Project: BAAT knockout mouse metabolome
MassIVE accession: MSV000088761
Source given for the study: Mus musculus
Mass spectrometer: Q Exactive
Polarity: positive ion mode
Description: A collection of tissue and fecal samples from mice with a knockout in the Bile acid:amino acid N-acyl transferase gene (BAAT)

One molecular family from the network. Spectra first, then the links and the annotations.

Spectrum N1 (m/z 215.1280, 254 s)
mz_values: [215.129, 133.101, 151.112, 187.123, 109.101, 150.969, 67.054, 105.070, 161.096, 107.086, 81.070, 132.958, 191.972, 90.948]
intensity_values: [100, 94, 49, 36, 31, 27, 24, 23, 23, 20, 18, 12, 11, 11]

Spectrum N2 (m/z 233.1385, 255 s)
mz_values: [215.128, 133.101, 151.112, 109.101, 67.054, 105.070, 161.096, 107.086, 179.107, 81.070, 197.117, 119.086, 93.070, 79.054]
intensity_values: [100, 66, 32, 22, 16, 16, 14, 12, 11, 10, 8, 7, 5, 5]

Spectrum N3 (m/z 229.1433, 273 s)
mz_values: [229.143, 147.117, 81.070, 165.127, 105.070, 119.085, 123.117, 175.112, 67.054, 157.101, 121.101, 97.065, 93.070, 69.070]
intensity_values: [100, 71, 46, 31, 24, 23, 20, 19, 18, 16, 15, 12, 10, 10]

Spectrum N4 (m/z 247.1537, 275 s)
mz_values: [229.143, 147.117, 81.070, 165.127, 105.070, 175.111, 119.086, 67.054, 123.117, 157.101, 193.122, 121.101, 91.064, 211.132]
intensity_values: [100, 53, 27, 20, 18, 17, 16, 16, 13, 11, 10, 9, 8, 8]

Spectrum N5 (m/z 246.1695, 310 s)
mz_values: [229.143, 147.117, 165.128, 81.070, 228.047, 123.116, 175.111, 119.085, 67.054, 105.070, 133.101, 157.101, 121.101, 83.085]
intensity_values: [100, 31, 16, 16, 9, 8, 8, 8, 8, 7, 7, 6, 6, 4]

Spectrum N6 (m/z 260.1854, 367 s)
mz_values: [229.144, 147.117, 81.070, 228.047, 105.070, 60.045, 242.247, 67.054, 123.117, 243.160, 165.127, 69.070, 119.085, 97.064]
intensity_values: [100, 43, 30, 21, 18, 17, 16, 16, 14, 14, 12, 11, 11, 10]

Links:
N4 - N3: 18.010 (+H2O)
N3 - N1: 14.015 (+CH2)
N4 - N2: 14.015 (+CH2)
N4 - N5: 0.984 (+O -HN)
N6 - N5: 14.016 (+CH2)

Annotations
N3: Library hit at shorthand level: FA 12:2;O2 | C12H20O4 | [M+H]+. Only the carbons, unsaturation and extra oxygens of the chain are known.
N4: Likely formula C12H22O5 ([M+H]+, ion C12H23O5+).
N1: Fragment formulas: 151.112 C10H15O+, 133.101 C10H13+. Composition C11H19O4+; not identified further. Confidence 1.00. May be an in-source fragment of N2.
N2: Fragments: 215.128 C11H19O4+, 151.112 C10H15O+, 133.101 C10H13+. Likely formula C11H20O5 ([M+H]+, ion C11H21O5+). Confidence 0.98.
N5: Assigned ions: 229.143 C12H21O4+, 175.111 C12H15O+, 165.128 C11H17O+, 147.117 C11H15+, 123.116 C9H15+, 81.070 C6H9+. Composition C12H24NO4+; not identified further. Confidence 1.00.
N6: Fragments: 229.144 C12H21O4+, 147.117 C11H15+. Composition C13H26NO4+; not identified further. Confidence 1.00.
